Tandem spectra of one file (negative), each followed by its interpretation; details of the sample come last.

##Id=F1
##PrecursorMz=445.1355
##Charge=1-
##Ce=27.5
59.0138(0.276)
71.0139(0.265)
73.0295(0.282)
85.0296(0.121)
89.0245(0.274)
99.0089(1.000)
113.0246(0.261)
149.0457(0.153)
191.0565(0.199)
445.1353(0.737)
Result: Likely formula C19H26O12 ([M-H]-, ion C19H25O12-).

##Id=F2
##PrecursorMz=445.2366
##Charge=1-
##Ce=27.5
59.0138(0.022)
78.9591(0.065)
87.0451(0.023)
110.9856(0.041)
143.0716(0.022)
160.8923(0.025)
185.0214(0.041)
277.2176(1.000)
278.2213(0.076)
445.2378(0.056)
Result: Assigned ions: 277.2176 C18H29O2-, 78.9591 O3P-. Likely formula C22H39O7P ([M-H]-, ion C22H38O7P-).
Possible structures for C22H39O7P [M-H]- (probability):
  CCC=CCC=CCC=CCCCCCCCC(=O)OCC(O)COP(=O)(O)OC (in silico): 13%
  CCC=CCC=CCC=CCCCCCCCC(=O)OC(CO)COP(=O)(O)OC (in silico): 4%
  not listed: 83%

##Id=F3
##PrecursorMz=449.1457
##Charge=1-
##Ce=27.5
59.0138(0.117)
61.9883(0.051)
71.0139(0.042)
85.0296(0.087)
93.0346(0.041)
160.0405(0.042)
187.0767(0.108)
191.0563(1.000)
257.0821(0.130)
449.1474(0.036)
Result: Likely formula C22H26O10 ([M-H]-, ion C22H25O10-).

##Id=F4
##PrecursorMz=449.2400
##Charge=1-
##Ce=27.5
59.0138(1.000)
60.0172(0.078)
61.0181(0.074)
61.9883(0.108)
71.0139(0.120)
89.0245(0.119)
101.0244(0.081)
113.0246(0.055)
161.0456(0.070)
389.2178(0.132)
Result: Assigned ions: 389.2178 C19H33O8-, 161.0456 C6H9O5-, 101.0244 C4H5O3-, 89.0245 C3H5O3-, 71.0139 C3H3O2-, 59.0138 C2H3O2-. The ion is C21H37O10-.

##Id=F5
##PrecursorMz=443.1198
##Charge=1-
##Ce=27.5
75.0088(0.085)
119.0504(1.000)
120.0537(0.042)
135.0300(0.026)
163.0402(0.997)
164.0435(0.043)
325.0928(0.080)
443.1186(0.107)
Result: Fragment formulas: 163.0402 C9H7O3-, 119.0504 C8H7O-, 75.0088 C2H3O3-. Likely formula C19H24O12 ([M-H]-, ion C19H23O12-). Likely class: Organooxygen compounds.

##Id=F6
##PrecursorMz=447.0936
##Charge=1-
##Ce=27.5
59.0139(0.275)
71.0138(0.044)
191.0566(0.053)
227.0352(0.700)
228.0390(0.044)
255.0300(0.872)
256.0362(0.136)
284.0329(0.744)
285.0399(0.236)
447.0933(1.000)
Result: The precursor loses C6H10O5 (an anhydrohexose) to 285.0399. [M-H]-, C21H20O11, O=c1c(OC2OC(CO)C(O)C(O)C2O)c(-c2ccc(O)cc2)oc2cc(O)cc(O)c12, Kaempferol-3-O-glucoside [level 2] Isomers are not excluded.

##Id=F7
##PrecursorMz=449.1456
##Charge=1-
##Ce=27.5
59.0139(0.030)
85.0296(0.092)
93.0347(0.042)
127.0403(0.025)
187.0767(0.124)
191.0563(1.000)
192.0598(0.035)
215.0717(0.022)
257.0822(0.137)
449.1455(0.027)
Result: Likely formula C22H26O10 ([M-H]-, ion C22H25O10-).

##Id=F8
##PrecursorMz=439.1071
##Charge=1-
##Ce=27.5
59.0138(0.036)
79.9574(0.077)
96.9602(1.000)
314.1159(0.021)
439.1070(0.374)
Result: Likely formula C20H24O9S ([M-H]-, ion C20H23O9S-).
Possible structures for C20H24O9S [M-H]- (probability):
  COc1cc(CC2COC(c3ccc(O)c(OC)c3)C2COS(=O)(=O)O)ccc1O (in silico): 13%
  COc1cc(C2c3cc(O)c(OC)cc3CC(CO)C2COS(=O)(=O)O)ccc1O: 5%
  not listed: 82%

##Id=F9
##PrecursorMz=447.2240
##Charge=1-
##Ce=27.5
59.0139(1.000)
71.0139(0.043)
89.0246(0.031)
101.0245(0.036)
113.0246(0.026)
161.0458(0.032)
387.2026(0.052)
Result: The ion is C21H35O10-.

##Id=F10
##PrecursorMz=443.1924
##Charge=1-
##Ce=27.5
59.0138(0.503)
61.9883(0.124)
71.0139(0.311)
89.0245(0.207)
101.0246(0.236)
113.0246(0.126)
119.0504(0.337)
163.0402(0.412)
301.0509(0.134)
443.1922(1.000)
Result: The ion is C21H31O10-. Likely class: Prenol lipids.

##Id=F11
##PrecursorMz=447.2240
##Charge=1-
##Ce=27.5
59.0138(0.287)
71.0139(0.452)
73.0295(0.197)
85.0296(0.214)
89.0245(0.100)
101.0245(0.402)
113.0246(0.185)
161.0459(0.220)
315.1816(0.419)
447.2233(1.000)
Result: Main product ions: 315.1816 C16H27O6-, 71.0139 C3H3O2-. Likely formula C21H36O10 ([M-H]-, ion C21H35O10-).

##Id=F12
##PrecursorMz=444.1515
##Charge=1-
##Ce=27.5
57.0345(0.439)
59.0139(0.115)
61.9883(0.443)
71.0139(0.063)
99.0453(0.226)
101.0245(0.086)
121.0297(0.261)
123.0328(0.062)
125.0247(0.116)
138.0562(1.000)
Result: Precursor ion composition C19H26NO11-; no structure assigned.

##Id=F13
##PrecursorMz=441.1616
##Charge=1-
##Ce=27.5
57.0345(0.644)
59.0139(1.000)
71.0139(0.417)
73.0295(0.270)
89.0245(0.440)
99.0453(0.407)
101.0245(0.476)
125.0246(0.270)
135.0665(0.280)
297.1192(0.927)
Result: Likely formula C17H30O13 ([M-H]-, ion C17H29O13-).

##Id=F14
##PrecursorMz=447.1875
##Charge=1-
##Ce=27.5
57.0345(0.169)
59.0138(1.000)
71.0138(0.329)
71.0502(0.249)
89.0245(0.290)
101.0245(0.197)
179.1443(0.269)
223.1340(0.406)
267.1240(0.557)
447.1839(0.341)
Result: Fragment formulas: 267.1240 C14H19O5-, 223.1340 C13H19O3-, 59.0138 C2H3O2-. Level 3: related to the [M-H]- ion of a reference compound, CC(CCC1C(C(=O)O)=CC(=O)CC1(C)C)OC1OC(CO)C(O)C(O)C1O, with +CH2O2 (+46.0055 Da). So [M-H]- of C20H32O11. The link is tentative.

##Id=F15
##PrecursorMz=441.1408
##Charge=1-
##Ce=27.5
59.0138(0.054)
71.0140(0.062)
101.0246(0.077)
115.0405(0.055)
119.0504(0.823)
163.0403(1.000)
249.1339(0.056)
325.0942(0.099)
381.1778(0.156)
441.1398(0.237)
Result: Fragments: 163.0403 C9H7O3-, 119.0504 C8H7O-, 101.0246 C4H5O3-. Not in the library, but it fragments like Regaloside A (O=C(C=Cc1ccc(O)cc1)OCC(O)COC1OC(CO)C(O)C(O)C1O) offset by +42.0106 = +C2H2O. So [M-H]- of C20H26O11. Most simply an acetyl group added, position undetermined. The scaffold is a hypothesis.

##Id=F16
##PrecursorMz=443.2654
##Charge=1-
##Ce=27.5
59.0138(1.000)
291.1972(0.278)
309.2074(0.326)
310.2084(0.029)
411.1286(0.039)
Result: The ion is C23H39O8-.

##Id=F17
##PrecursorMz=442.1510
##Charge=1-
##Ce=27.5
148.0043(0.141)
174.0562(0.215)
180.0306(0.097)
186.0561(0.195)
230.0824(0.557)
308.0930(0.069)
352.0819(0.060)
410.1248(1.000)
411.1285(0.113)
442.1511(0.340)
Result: Best ion formula, uncertain: C23H24NO8-.

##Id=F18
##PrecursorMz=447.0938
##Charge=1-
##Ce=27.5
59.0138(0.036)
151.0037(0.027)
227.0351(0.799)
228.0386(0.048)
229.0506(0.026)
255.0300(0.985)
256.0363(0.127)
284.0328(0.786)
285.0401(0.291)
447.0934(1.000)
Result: Putatively Kaempferol-3-O-glucoside (C21H20O11, [M-H]-): O=c1c(OC2OC(CO)C(O)C(O)C2O)c(-c2ccc(O)cc2)oc2cc(O)cc(O)c12 Regioisomers cannot be ruled out by MS2.

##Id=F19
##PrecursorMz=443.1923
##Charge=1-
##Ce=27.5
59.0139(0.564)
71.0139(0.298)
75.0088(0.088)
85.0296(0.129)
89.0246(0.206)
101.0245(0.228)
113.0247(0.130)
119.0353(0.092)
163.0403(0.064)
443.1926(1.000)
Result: Likely formula C21H32O10 ([M-H]-, ion C21H31O10-).
Possible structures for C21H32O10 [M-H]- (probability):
  dihydrophaseic acid 4-O-glucoside, CC(C=CC1(O)C2(C)COC1(C)CC(OC1OC(CO)C(O)C(O)C1O)C2)=CC(=O)O: 16%
  not listed: 84%

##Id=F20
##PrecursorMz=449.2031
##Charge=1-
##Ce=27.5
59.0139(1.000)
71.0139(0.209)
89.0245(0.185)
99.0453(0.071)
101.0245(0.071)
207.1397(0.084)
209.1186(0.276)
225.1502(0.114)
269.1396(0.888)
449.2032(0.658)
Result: Likely formula C20H34O11 ([M-H]-, ion C20H33O11-).
Possible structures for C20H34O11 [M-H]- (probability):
  CC(CC=CCC(C)C(CC(=O)O)OC1OC(CO)C(O)C(O)C1O)C(O)CC(=O)O: 24%
  not listed: 76%

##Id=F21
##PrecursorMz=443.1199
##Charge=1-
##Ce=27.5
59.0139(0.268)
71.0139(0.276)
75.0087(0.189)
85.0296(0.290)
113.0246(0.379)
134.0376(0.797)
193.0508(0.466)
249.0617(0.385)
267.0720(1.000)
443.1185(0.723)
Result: Assigned ions: 267.0720 C9H15O9-, 249.0617 C9H13O8-, 193.0508 C10H9O4-, 113.0246 C5H5O3-. The ion is C19H23O12-.

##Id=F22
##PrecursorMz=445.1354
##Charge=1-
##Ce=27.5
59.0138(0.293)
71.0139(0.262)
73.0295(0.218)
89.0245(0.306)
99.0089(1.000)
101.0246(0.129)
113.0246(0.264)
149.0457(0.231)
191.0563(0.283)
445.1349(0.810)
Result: Fragments: 99.0089 C4H3O3-, 89.0245 C3H5O3-. Likely formula C19H26O12 ([M-H]-, ion C19H25O12-).

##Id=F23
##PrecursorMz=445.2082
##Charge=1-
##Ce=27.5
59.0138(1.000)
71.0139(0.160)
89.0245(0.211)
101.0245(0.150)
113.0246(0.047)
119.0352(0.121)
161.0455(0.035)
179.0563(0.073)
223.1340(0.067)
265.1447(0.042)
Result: Likely formula C21H34O10 ([M-H]-, ion C21H33O10-).
Possible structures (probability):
  CC(C=CC1(O)C(C)(C)CC(OC2OC(CO)C(O)C(O)C2O)CC1(C)O)=CC(=O)O as [M-H]-: 5%
  CC(=O)C=CC=C1C(C)(C)CC(OC2OC(CO)C(O)C(O)C2O)CC1(C)O as [M+HCOO]-: 4%
  CC(=CCC(COC1OC(CO)C(O)C(O)C1O)C(C)C(=O)O)CC1CC(C)C(=O)O1 as [M-H]-: 3%
  not listed: 88%

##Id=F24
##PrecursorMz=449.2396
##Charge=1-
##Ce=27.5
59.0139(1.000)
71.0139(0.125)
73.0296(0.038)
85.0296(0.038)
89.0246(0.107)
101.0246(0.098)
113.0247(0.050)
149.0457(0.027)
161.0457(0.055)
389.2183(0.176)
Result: The ion is C21H37O10-.
Possible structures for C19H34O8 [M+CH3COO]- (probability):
  7-Megastigmene-3,6,9-triol 9-glucoside, CC(C=CC1(O)C(C)CC(O)CC1(C)C)OC1OC(CO)C(O)C(O)C1O: 9%
  Rehmaionoside B, CC(O)C=CC1(O)C(C)(C)CCCC1(C)OC1OC(CO)C(O)C(O)C1O: 4%
  not listed: 87%

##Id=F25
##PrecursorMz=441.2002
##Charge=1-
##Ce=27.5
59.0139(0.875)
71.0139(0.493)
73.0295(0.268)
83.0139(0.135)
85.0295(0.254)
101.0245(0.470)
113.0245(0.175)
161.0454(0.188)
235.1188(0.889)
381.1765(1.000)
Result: Fragment formulas: 381.1765 C16H29O10-, 235.1188 C10H19O6-, 101.0245 C4H5O3-, 73.0295 C3H5O2-, 71.0139 C3H3O2-, 59.0139 C2H3O2-. Likely formula C16H30O10 ([M+CH3COO]-, ion C18H33O12-).
Possible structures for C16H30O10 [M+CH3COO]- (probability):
  CC(C)COC1OC(COC2OC(C)C(O)C(O)C2O)C(O)C(O)C1O (in silico): 9%
  CC1OC(OCC2OC(OC(C)(C)C)C(O)C(O)C2O)C(O)C(O)C1O: 3%
  CCC(C)OC1OC(COC2OC(C)C(O)C(O)C2O)C(O)C(O)C1O (in silico): 3%
  not listed: 85%

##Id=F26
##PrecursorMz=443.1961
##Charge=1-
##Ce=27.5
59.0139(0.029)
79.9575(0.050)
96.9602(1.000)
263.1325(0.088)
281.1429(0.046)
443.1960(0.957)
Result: Likely formula C18H36O10S ([M-H]-, ion C18H35O10S-). Likely class: Fatty Acyls.

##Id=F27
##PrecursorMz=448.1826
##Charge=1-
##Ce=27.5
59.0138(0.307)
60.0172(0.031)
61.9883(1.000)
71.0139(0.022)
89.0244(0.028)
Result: The ion is best explained as C19H30NO11-.

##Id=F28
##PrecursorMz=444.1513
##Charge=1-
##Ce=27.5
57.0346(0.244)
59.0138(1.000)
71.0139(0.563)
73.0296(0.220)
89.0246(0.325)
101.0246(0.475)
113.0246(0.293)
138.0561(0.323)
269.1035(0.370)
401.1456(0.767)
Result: Assigned ions: 401.1456 C18H25O10-, 101.0246 C4H5O3-, 71.0139 C3H3O2-, 59.0138 C2H3O2-. Likely formula C19H27NO11 ([M-H]-, ion C19H26NO11-).

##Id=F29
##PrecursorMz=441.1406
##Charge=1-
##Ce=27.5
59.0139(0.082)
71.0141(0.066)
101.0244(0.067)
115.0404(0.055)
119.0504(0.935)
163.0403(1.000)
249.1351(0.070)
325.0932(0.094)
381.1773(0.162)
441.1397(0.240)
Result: Likely formula C20H26O11 ([M-H]-, ion C20H25O11-).

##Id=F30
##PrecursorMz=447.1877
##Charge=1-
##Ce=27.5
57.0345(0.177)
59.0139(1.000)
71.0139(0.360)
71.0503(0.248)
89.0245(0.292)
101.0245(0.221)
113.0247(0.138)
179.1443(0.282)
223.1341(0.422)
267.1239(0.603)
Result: Level 3: related to the [M-H]- ion of a known compound, CC(CCC1C(C(=O)O)=CC(=O)CC1(C)C)OC1OC(CO)C(O)C(O)C1O, with +CH2O2 (+46.0055 Da). Formula C20H32O11, [M-H]-. Treat the relationship as a lead only.

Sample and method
Study organism: Aconitum carmichaelii
MS platform: Q Exactive
Project: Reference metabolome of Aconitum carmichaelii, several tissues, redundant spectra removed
